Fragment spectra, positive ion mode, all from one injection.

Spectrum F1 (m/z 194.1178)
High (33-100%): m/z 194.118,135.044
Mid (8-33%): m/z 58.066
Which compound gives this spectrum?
C11H16NO2+; most likely C11H15NO2 as [M+H]+. No structure assigned. Elutes at 2.6 min.
Ranked candidates for C11H15NO2 [M+H]+: 1,3-Benzodioxolylbutanamine, CCC(N)Cc1ccc2c(c1)OCO2: 0.26 | 3-[[ethyl(methyl)amino]methyl]benzoic acid, CCN(C)Cc1cccc(C(=O)O)c1: 0.05 | not listed: 0.69
Annotated peaks: 58.066 = C3H8N+ | 135.044 = C8H7O2+ (loss of C3H9N) | 194.118 = precursor

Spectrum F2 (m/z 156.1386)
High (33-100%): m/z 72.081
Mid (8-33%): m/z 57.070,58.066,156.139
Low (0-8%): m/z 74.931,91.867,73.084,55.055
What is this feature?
Ion formula C9H18NO+; adduct and structure open. Elutes at 3.3 min.
Ranked candidates: Imagabalin, CCCC(C)CC(N)CC(=O)O as [M+H-H2O]+: 0.25 | 3-methyl-N-(2-methylprop-2-enyl)butanamide, C=C(C)CNC(=O)CC(C)C as [M+H]+: 0.05 | not listed: 0.70
Annotated peaks: 55.055 = C4H7+ | 57.070 = C4H9+ (loss of C5H9NO) | 58.066 = C3H8N+ (loss of C6H10O) | 72.081 = C4H10N+ (loss of C5H8O) | 156.139 = precursor

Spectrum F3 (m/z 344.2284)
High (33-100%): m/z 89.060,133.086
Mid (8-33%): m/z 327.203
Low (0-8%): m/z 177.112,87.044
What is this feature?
Best structure, with high confidence: heptaethylene glycol, OCCOCCOCCOCCOCCOCCOCCO (C14H30O8, [M+NH4]+). Likely class: Organooxygen compounds. Elutes at 2.3 min.
Ranked candidates for C14H30O8 [M+NH4]+: heptaethylene glycol, OCCOCCOCCOCCOCCOCCOCCO: 0.96 | not listed: 0.04
Annotated peaks: 87.044 = C4H7O2+ | 89.060 = C4H9O2+ | 133.086 = C6H13O3+ | 177.112 = C8H17O4+ | 327.203 = C14H31O8+ (loss of NH3)

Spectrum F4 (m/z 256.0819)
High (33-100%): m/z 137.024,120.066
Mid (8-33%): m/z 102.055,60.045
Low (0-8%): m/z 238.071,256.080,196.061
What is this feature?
[M+H]+, C11H13NO6, C(O)(=NC(CO)C(=O)OC)c1cccc(O)c1O, methyl 2-[(2,3-dihydroxybenzoyl)amino]-3-hydroxypropanoate [level 2]. Elutes at 2.2 min.
Annotated peaks: 60.045 = C2H6NO+ | 102.055 = C4H8NO2+ | 120.066 = C4H10NO3+ | 137.024 = C7H5O3+ | 238.071 = C11H12NO5+ (loss of H2O) | 256.080 = precursor

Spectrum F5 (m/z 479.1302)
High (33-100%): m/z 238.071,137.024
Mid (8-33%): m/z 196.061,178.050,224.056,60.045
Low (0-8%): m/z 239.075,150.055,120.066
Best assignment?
Ion formula C21H23N2O11+; adduct and structure open. Elutes at 3.5 min.
Annotated peaks: 60.045 = C2H6NO+ | 120.066 = C4H10NO3+ | 137.024 = C7H5O3+ | 150.055 = C8H8NO2+ | 178.050 = C9H8NO3+ | 196.061 = C9H10NO4+ | 224.056 = C10H10NO5+ | 238.071 = C11H12NO5+

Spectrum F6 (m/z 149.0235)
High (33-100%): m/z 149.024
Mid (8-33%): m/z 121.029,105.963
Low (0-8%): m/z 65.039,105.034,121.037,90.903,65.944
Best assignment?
Ion formula C8H5O3+; adduct and structure open. Elutes at 2.6 min.
Annotated peaks: 65.039 = C5H5+ (loss of C3O3) | 105.034 = C7H5O+ (loss of CO2) | 121.029 = C7H5O2+ (loss of CO) | 149.024 = precursor

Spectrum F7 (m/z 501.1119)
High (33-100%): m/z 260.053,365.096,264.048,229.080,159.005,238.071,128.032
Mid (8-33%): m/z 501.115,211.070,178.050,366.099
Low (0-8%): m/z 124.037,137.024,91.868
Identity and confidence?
C21H22N2NaO11+; most likely C21H22N2O11 as [M+Na]+. No structure assigned. This ion alone may not settle the call. Elutes at 3.5 min.
Annotated peaks: 124.037 = C4H7NNaO2+ | 128.032 = C3H7NNaO3+ | 137.024 = C7H5O3+ | 159.005 = C7H4NaO3+ | 178.050 = C9H8NO3+ | 211.070 = C7H12N2NaO4+ | 229.080 = C7H14N2NaO5+ | 238.071 = C11H12NO5+ | 260.053 = C11H11NNaO5+ | 264.048 = C10H11NNaO6+ | 365.096 = C14H18N2NaO8+ | 501.115 = precursor

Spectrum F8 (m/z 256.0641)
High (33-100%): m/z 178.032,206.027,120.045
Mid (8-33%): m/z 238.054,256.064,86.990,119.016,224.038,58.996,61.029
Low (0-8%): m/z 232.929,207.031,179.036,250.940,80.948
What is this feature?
C11H14NO4S+; most likely C11H13NO4S as [M+H]+. No structure assigned. Elutes at 3.4 min.
Annotated peaks: 58.996 = C2H3S+ | 61.029 = C2H5O2+ | 86.990 = C3H3OS+ | 119.016 = C4H7O2S+ | 120.045 = C7H6NO+ | 178.032 = C9H8NOS+ (loss of C2H6O3) | 206.027 = C10H8NO2S+ (loss of CH6O2) | 224.038 = C10H10NO3S+ (loss of CH4O) | 238.054 = C11H12NO3S+ (loss of H2O) | 256.064 = precursor

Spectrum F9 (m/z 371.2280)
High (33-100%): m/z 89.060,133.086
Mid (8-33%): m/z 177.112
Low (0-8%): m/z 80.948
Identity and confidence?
Best structure, with high confidence: Octaethylene glycol, OCCOCCOCCOCCOCCOCCOCCOCCO (C16H34O9, [M+H]+). Likely class: Organooxygen compounds. Elutes at 2.5 min.
Ranked candidates for C16H34O9 [M+H]+: Octaethylene glycol, OCCOCCOCCOCCOCCOCCOCCOCCO: 0.92 | not listed: 0.08
Annotated peaks: 89.060 = C4H9O2+ | 133.086 = C6H13O3+ | 177.112 = C8H17O4+

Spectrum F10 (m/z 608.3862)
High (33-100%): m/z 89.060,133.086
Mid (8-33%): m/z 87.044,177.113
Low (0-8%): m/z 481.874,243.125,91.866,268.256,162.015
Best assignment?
Best structure, with high confidence: HO-PEG13-OH, OCCOCCOCCOCCOCCOCCOCCOCCOCCOCCOCCOCCOCCO (C26H54O14, [M+NH4]+). Elutes at 3.1 min.
Ranked candidates for C26H54O14 [M+NH4]+: HO-PEG13-OH, OCCOCCOCCOCCOCCOCCOCCOCCOCCOCCOCCOCCOCCO: 0.96 | not listed: 0.04
Annotated peaks: 87.044 = C4H7O2+ | 89.060 = C4H9O2+ | 133.086 = C6H13O3+ | 177.113 = C8H17O4+

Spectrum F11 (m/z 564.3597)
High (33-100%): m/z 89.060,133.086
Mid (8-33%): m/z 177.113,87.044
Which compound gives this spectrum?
Level 3: C24H50O13 | [M+NH4]+ | dodecaethylene glycol or isomer | C(COCCOCCOCCOCCO)OCCOCCOCCOCCOCCOCCOCCO. Elutes at 3.0 min.
Annotated peaks: 87.044 = C4H7O2+ | 89.060 = C4H9O2+ | 133.086 = C6H13O3+ | 177.113 = C8H17O4+

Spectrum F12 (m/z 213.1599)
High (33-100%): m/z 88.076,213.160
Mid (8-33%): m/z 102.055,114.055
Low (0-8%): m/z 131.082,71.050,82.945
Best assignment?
Ion formula C11H21N2O2+; adduct and structure open. Likely class: Oxazinanes. Elutes at 2.1 min.
Annotated peaks: 71.050 = C4H7O+ | 88.076 = C4H10NO+ | 102.055 = C4H8NO2+ | 114.055 = C5H8NO2+ (loss of C6H13N) | 131.082 = C5H11N2O2+ (loss of C6H10) | 213.160 = precursor

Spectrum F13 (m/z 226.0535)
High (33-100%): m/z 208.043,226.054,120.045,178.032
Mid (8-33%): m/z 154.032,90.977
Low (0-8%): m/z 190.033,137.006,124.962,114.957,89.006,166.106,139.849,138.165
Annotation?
C10H12NO3S+; most likely C10H11NO3S as [M+H]+. No structure assigned. Elutes at 3.2 min.
Ranked candidates for C10H11NO3S [M+H]+: OCC1N=C(c2ccccc2O)SC1O (in silico): 0.05 | Oc1ccccc1C1=NC(C(O)O)CS1 (in silico): 0.04 | OCC1(O)CSC(c2ccccc2O)=N1 (in silico): 0.03 | not listed: 0.88
Annotated peaks: 89.006 = C3H5OS+ | 120.045 = C7H6NO+ | 137.006 = C7H5OS+ (loss of C3H7NO2) | 154.032 = C7H8NOS+ (loss of C3H4O2) | 178.032 = C9H8NOS+ (loss of CH4O2) | 190.033 = C10H8NOS+ (loss of 2 H2O) | 208.043 = C10H10NO2S+ (loss of H2O) | 226.054 = precursor

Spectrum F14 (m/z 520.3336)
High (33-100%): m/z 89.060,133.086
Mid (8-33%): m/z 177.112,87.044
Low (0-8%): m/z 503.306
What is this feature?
Putatively undecaethylene glycol (C22H46O12, [M+NH4]+): OCCOCCOCCOCCOCCOCCOCCOCCOCCOCCOCCO. Elutes at 2.9 min.
Annotated peaks: 87.044 = C4H7O2+ | 89.060 = C4H9O2+ | 133.086 = C6H13O3+ | 177.112 = C8H17O4+ | 503.306 = C22H47O12+ (loss of NH3)

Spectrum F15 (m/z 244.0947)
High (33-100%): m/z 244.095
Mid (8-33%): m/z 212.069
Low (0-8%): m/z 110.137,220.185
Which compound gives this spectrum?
Ion formula C12H15NNaO3+; adduct and structure open. Elutes at 2.7 min.
Annotated peaks: 212.069 = C11H11NNaO2+ (loss of CH4O) | 244.095 = precursor

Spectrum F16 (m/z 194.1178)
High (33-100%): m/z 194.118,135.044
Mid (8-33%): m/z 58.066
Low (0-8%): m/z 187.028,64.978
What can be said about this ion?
Ion formula C11H16NO2+; adduct and structure open. Elutes at 3.1 min.
Ranked candidates for C11H16NO2 [M]+: (4-carboxyphenyl)methyl-trimethylazanium, C[N+](C)(C)Cc1ccc(C(=O)O)cc1: 0.31 | (3-carboxyphenyl)methyl-trimethylazanium, C[N+](C)(C)Cc1cccc(C(=O)O)c1: 0.05 | not listed: 0.64
Annotated peaks: 58.066 = C3H8N+ | 135.044 = C8H7O2+ (loss of C3H9N) | 194.118 = precursor

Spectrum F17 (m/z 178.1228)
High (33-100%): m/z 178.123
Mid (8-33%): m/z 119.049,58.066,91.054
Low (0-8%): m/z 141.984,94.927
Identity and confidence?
C11H16NO+; most likely C11H15NO as [M+H]+. No structure assigned. Elutes at 1.9 min.
Ranked candidates for C11H16NO [M]+: trimethyl(phenacyl)azanium, C[N+](C)(C)CC(=O)c1ccccc1: 0.14 | (3-formylphenyl)methyl-trimethylazanium, C[N+](C)(C)Cc1cccc(C=O)c1: 0.04 | [(E)-2-(4-hydroxyphenyl)ethenyl]-trimethylazanium, C[N+](C)(C)C=Cc1ccc(O)cc1: 0.04 | not listed: 0.78
Annotated peaks: 58.066 = C3H8N+ | 91.054 = C7H7+ (loss of C4H9NO) | 119.049 = C8H7O+ (loss of C3H9N) | 178.123 = precursor

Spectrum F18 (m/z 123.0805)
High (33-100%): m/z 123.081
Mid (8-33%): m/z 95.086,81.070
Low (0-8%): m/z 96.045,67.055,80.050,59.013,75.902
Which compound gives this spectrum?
C8H11O+; most likely C8H10O as [M+H]+. No structure assigned. Elutes at 3.0 min.
Ranked candidates for C8H10O [M+H]+: 4-Ethylphenol, CCc1ccc(O)cc1: 0.09 | 2-Phenylethanol, OCCc1ccccc1: 0.04 | 2-Ethylphenol, CCc1ccccc1O: 0.03 | 2-Methylbenzyl alcohol, Cc1ccccc1CO: 0.03 | not listed: 0.81
Annotated peaks: 67.055 = C5H7+ (loss of C3H4O) | 81.070 = C6H9+ (loss of C2H2O) | 95.086 = C7H11+ (loss of CO) | 123.081 = precursor

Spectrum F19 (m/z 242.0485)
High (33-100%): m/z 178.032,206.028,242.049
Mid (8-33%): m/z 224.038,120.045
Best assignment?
C10H12NO4S+; most likely C10H11NO4S as [M+H]+. No structure assigned. Elutes at 2.8 min.
Ranked candidates for C10H11NO4S [M+H]+: O=C(O)c1ccccc1NC(CS)C(=O)O (in silico): 0.08 | Oc1ccccc1C1=NC(O)(C(O)O)CS1 (in silico): 0.04 | not listed: 0.88
Annotated peaks: 120.045 = C7H6NO+ | 178.032 = C9H8NOS+ (loss of CH2O2 + H2O) | 206.028 = C10H8NO2S+ (loss of 2 H2O) | 224.038 = C10H10NO3S+ (loss of H2O) | 242.049 = precursor

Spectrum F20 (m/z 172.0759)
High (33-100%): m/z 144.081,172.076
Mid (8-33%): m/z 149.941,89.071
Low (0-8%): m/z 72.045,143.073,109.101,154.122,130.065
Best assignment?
Ion formula C11H10NO+; adduct and structure open. Elutes at 2.7 min.
Annotated peaks: 72.045 = C3H6NO+ | 130.065 = C9H8N+ (loss of C2H2O) | 144.081 = C10H10N+ (loss of CO) | 172.076 = precursor

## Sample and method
Instrument: Q Exactive
Study design: Cheese-associated bacterial cultures were grown under different levels of iron limitation, with and without added iron, and extracted with methanol to look for siderophores. Cultures of two isolates and a CCA medium series are compared across dilution levels of the medium.
Treatment: iron added
Run type: standard
Title: Cheese culture extracts 20190516
Tags: cheese, bacteria, siderophore
